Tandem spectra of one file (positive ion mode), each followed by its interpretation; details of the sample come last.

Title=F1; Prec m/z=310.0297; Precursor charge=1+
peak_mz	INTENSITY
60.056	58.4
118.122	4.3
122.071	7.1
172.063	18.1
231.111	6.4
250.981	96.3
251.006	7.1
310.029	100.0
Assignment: Likely formula C11H12BrN5O ([M+H]+, ion C11H13BrN5O+). Eluted at 115 s.
Chance of each structure for C11H12BrN5O [M+H]+: 0.26 Monobromoisophakellin, NC1=NC23CCCN2C(=O)c2[nH]cc(Br)c2C3N1; 0.04 monobromophakellin, NC1=NC23CCCN2C(=O)c2cc(Br)cn2C3N1; 0.70 not listed

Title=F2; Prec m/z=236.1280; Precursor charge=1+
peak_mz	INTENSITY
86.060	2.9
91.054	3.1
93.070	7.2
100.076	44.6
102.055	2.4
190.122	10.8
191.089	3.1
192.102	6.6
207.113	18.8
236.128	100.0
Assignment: Fragment formulas: 192.102 C11H14NO2+, 190.122 C12H16NO+, 100.076 C5H10NO+, 93.070 C7H9+. Likely formula C13H17NO3 ([M+H]+, ion C13H18NO3+). Eluted at 76 s.
Chance of each structure for C13H17NO3 [M+H]+: 0.36 romifenone, O=C(CCN1CCOCC1)c1ccccc1O; 0.03 CN1CCOCC1C(C(=O)O)c1ccccc1 (in silico); 0.61 not listed

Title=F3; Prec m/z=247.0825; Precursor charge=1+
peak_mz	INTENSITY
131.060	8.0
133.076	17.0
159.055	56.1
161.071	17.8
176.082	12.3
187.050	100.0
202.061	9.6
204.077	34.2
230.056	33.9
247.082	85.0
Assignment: Assigned ions: 204.077 C10H10N3O2+, 187.050 C10H7N2O2+, 159.055 C9H7N2O+. Likely formula C11H10N4O3 ([M+H]+, ion C11H11N4O3+). Eluted at 128 s.
Chance of each structure for C11H10N4O3 [M+H]+: 0.10 Cc1ccccc1NN=C1C(=O)NC(=O)N=C1O; 0.08 OC1=NC(=C2CCN=C(O)c3[nH]ccc32)C(O)=N1; 0.82 not listed

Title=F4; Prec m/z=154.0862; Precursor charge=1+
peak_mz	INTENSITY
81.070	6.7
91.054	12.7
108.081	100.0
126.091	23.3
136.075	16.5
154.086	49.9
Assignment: Ion formula C8H12NO2+; adduct and structure open. Eluted at 119 s.

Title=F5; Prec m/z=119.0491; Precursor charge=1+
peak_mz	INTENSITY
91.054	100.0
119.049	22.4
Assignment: Ion formula C8H7O+; adduct and structure open. Eluted at 44 s.

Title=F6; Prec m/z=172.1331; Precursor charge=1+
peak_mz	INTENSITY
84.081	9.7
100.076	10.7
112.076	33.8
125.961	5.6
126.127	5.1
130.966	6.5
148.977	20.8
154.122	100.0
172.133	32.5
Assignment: Likely formula C9H17NO2 ([M+H]+, ion C9H18NO2+). Eluted at 127 s.

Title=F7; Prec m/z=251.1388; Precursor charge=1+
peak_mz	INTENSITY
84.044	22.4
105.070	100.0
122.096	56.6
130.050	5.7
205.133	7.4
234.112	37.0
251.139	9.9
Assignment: Fragment formulas: 234.112 C13H16NO3+, 205.133 C12H17N2O+, 130.050 C5H8NO3+, 122.096 C8H12N+, 105.070 C8H9+, 84.044 C4H6NO+. Likely formula C13H18N2O3 ([M+H]+, ion C13H19N2O3+). Eluted at 120 s.
Chance of each structure for C13H18N2O3 [M+H]+: 0.23 2-amino-5-oxo-5-(2-phenylethylamino)pentanoic acid, NC(CCC(=O)NCCc1ccccc1)C(=O)O (in silico); 0.77 not listed

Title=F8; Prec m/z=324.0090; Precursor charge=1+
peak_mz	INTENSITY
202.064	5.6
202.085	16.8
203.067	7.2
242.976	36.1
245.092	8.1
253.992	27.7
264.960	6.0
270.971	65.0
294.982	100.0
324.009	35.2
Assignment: Main product ions: 294.982 C10H8BrN4O2+, 264.960 C10H6BrN2O2+, 253.992 C9H9BrN3O+, 242.976 C8H8BrN2O2+. Likely formula C11H10BrN5O2 ([M+H]+, ion C11H11BrN5O2+). Eluted at 120 s.
Chance of each structure for C11H10BrN5O2 [M+H]+: 0.39 10Z-Hymenialdisine, NC1=NC(=O)C(=C2CCNC(=O)c3[nH]c(Br)cc32)N1; 0.12 Nc1nc(O)c(C2=CCNC(=O)c3[nH]cc(Br)c32)[nH]1; 0.49 not listed

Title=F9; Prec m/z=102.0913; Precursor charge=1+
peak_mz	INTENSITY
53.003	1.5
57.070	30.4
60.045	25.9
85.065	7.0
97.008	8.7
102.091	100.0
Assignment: Fragments: 85.065 C5H9O+, 60.045 C2H6NO+, 57.070 C4H9+. Ion formula C5H12NO+; adduct and structure open. Eluted at 49 s.

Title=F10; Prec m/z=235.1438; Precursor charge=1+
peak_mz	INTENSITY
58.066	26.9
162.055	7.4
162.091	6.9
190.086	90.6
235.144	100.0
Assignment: Assigned ions: 190.086 C11H12NO2+, 162.091 C10H12NO+, 162.055 C9H8NO2+, 58.066 C3H8N+. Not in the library, but it fragments like Bufotenine (CN(C)CCc1c[nH]c2ccc(O)cc12) offset by +30.0106 = +CH2O. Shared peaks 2, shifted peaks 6. Ion C13H19N2O2+, neutral C13H18N2O2. Eluted at 49 s.

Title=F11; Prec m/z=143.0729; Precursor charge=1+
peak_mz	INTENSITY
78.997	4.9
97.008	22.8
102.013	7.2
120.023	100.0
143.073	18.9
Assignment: No confident match or formula. Eluted at 126 s.

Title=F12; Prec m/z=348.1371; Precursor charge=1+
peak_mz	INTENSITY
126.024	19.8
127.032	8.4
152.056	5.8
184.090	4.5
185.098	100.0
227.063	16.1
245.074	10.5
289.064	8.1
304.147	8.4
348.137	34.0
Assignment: Assigned ions: 245.074 C13H13N2OS+, 227.063 C13H11N2S+. Tentative composition C17H22N3O3S+. Eluted at 47 s.

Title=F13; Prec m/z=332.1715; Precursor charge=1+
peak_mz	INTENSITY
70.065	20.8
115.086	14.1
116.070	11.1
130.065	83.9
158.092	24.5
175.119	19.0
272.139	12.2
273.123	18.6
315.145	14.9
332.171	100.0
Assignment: Assigned ions: 158.092 C6H12N3O2+, 130.065 C9H8N+, 70.065 C4H8N+. Likely formula C16H21N5O3 ([M+H]+, ion C16H22N5O3+). Eluted at 128 s.
Chance of each structure for C16H21N5O3 [M+H]+: 0.22 N=C(N)NCCCC(NC(=O)Cc1c[nH]c2ccccc12)C(=O)O (in silico); 0.78 not listed

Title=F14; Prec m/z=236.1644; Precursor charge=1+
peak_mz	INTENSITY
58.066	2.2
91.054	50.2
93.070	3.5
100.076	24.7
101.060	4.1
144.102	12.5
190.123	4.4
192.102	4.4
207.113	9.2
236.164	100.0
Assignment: Main product ions: 190.123 C12H16NO+, 144.102 C7H14NO2+, 100.076 C5H10NO+, 91.054 C7H7+. Ion formula C14H22NO2+; adduct and structure open. Eluted at 83 s.

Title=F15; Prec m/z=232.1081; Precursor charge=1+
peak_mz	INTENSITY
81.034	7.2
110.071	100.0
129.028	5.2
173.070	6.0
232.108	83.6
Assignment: Fragment formulas: 110.071 C5H8N3+, 81.034 C5H5O+. Likely formula C12H13N3O2 ([M+H]+, ion C12H14N3O2+). Class: Benzodioxoles. Eluted at 81 s.
Chance of each structure for C12H13N3O2 [M+H]+: 0.21 Preclathridine A, Cn1cc(Cc2ccc3c(c2)OCO3)nc1N; 0.21 4-(1,3-benzodioxol-5-ylmethyl)-5-methyl-1H-imidazol-2-amine, Cc1[nH]c(N)nc1Cc1ccc2c(c1)OCO2; 0.58 not listed

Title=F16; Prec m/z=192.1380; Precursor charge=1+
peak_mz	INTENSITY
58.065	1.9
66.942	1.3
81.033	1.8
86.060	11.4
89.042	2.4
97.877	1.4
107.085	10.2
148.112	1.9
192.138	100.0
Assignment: Ion formula C12H18NO+; adduct and structure open. Eluted at 47 s.
Chance of each structure for C12H17NO [M+H]+: 0.29 2,3-dimethyl-N-propylbenzamide, CCCNC(=O)c1cccc(C)c1C; 0.71 not listed

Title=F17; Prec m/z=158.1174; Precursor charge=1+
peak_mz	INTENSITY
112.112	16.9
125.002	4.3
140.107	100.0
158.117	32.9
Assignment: Peaks explained: 140.107 C8H14NO+, 112.112 C7H14N+. Likely formula C8H15NO2 ([M+H]+, ion C8H16NO2+). Eluted at 58 s.
Chance of each structure for C8H15NO2 [M+H]+: 0.25 1-[(2S)-2-hydroxypropyl]piperidin-2-one, CC(O)CN1CCCCC1=O; 0.75 not listed

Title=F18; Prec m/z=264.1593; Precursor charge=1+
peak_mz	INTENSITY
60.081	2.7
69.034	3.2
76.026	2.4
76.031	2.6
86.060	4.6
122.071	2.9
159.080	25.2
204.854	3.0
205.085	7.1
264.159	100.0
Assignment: Ion formula C15H22NO3+; adduct and structure open. Eluted at 77 s.

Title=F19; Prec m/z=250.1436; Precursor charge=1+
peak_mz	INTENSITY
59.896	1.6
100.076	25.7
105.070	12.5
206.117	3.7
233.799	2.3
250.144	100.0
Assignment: Ion formula C14H20NO3+; adduct and structure open. Eluted at 76 s.

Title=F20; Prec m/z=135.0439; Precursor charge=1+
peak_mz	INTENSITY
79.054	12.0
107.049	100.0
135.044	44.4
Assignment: Ion formula C8H7O2+; adduct and structure open. Eluted at 56 s.

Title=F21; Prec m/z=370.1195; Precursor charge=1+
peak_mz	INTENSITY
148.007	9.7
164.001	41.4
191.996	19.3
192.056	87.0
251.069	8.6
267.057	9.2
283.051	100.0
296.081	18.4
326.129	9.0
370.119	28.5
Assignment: Unknown. Eluted at 92 s.

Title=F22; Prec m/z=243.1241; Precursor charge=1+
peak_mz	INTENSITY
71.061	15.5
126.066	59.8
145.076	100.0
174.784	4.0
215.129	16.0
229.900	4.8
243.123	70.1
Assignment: Ion formula C13H15N4O+; adduct and structure open. Eluted at 86 s.

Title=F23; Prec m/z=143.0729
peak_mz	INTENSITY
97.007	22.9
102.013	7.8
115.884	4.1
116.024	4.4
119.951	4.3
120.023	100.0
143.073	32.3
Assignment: No confident match or formula. Eluted at 82 s.

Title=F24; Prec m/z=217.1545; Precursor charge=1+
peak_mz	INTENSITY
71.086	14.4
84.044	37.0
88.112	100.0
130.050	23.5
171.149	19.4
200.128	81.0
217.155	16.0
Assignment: Fragment formulas: 200.128 C10H18NO3+, 88.112 C5H14N+. Likely formula C10H20N2O3 ([M+H]+, ion C10H21N2O3+). Class: Carboxylic acids and derivatives. Eluted at 91 s.
Chance of each structure for C10H20N2O3 [M+H]+: 0.17 2-amino-5-oxo-5-(pentylamino)pentanoic acid, CCCCCNC(=O)CCC(N)C(=O)O; 0.08 CC(C)CCNC(=O)CCC(N)C(=O)O (in silico); 0.05 2-amino-5-(2-methylbutylamino)-5-oxopentanoic acid, CCC(C)CNC(=O)CCC(N)C(=O)O (in silico); 0.70 not listed

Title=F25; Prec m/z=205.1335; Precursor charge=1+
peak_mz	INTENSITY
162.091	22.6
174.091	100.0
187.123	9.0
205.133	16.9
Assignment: Likely formula C12H16N2O ([M+H]+, ion C12H17N2O+). Eluted at 122 s.
Chance of each structure for C12H16N2O [M+H]+: 0.44 5-MeO-NMT, CNCCc1c[nH]c2ccc(OC)cc12; 0.56 not listed

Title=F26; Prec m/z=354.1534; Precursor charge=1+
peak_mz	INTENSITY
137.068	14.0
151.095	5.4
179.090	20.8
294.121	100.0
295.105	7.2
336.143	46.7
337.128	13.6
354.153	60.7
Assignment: Likely formula C16H21N5O3 ([M+Na]+, ion C16H21N5NaO3+). This ion alone may not settle the call. Eluted at 128 s.

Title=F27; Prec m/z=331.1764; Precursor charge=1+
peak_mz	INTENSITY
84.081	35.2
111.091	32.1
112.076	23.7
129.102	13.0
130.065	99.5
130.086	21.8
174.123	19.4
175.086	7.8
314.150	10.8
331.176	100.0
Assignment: Main product ions: 130.065 C9H8N+, 111.091 C6H11N2+, 84.081 C5H10N+. Ion formula C17H23N4O3+; adduct and structure open. Eluted at 132 s.

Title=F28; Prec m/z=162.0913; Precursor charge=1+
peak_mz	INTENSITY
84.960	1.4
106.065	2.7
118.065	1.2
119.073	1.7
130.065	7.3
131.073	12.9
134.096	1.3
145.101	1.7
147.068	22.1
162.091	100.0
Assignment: Ion formula C10H12NO+; adduct and structure open. Possibly formed in the source. Eluted at 123 s.

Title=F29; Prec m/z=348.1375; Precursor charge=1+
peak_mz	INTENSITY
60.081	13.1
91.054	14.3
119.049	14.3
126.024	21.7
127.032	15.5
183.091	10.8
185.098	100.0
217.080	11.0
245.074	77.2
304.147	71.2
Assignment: C17H22N3O3S+ fits the precursor and fragments; [M+H]+ of C17H21N3O3S. Structure not assigned. Eluted at 79 s.

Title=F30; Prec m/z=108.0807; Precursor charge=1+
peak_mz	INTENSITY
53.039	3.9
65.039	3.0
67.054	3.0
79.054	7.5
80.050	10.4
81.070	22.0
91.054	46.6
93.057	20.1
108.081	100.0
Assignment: Fragments: 91.054 C7H7+, 81.070 C6H9+, 80.050 C5H6N+, 79.054 C6H7+, 67.054 C5H7+, 53.039 C4H5+. Ion formula C7H10N+; adduct and structure open. Eluted at 121 s.

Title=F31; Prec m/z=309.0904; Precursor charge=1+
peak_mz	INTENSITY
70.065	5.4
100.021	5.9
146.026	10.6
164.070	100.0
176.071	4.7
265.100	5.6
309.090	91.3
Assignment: Tentative composition C14H17N2O4S+. Eluted at 134 s.

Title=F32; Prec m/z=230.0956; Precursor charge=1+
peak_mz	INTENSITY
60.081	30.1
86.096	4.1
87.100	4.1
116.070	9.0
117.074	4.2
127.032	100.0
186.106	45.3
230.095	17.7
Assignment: Putatively Ergothioneine (C9H15N3O2S, [M+H]+): [nH]1c(CC(C(=O)[O-])[N+](C)(C)C)c[nH]c1=S Stereochemistry is not determined. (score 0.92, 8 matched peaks). Eluted at 57 s.

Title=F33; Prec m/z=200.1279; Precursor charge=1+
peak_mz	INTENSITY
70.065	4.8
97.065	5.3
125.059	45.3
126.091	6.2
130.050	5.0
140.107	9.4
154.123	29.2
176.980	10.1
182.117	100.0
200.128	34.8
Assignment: Peaks explained: 182.117 C10H16NO2+, 125.059 C7H9O2+. Ion formula C10H18NO3+; adduct and structure open. Eluted at 86 s.

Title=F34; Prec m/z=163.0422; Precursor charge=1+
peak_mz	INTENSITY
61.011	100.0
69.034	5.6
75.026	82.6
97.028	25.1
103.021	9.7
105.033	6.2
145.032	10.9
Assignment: Fragment formulas: 145.032 C6H9O2S+, 97.028 C5H5O2+, 75.026 C3H7S+, 61.011 C2H5S+. Ion formula C6H11O3S+; adduct and structure open. Eluted at 80 s.

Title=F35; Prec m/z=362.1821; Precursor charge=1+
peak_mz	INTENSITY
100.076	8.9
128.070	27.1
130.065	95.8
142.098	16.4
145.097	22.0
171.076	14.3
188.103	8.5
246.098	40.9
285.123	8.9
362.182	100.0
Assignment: Likely formula C17H23N5O4 ([M+H]+, ion C17H24N5O4+). Eluted at 116 s.

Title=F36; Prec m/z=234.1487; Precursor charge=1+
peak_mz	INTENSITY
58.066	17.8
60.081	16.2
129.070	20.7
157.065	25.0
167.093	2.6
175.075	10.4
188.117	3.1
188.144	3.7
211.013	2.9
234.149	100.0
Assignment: Ion formula C14H20NO2+; adduct and structure open. Eluted at 82 s.

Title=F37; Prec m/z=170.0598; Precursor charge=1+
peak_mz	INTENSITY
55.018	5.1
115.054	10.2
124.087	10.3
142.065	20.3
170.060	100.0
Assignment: Ion formula C11H8NO+; adduct and structure open. Eluted at 59 s.
Chance of each structure for C11H9NO2 [M+H-H2O]+: 0.30 Indoleacrylic acid, O=C(O)C=Cc1c[nH]c2ccccc12; 0.70 not listed

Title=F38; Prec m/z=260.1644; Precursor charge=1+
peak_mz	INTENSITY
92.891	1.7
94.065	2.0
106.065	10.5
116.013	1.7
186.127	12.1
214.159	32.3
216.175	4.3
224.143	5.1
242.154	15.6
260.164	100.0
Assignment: Ion formula C16H22NO2+; adduct and structure open. Eluted at 128 s.
Chance of each structure for C16H21NO2 [M+H]+: 0.06 CC1CC23C4CCCN2CC=CC32CC2C4OC1=O; 0.06 CC1CC23C4=CCC(OC1=O)C2CCCN3CC=C4; 0.03 CC(=CCCC(C)CC=Cc1cccnc1)C(=O)O (in silico); 0.85 not listed

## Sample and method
Source given for the study: environmental samples
MS platform: Q Exactive
Study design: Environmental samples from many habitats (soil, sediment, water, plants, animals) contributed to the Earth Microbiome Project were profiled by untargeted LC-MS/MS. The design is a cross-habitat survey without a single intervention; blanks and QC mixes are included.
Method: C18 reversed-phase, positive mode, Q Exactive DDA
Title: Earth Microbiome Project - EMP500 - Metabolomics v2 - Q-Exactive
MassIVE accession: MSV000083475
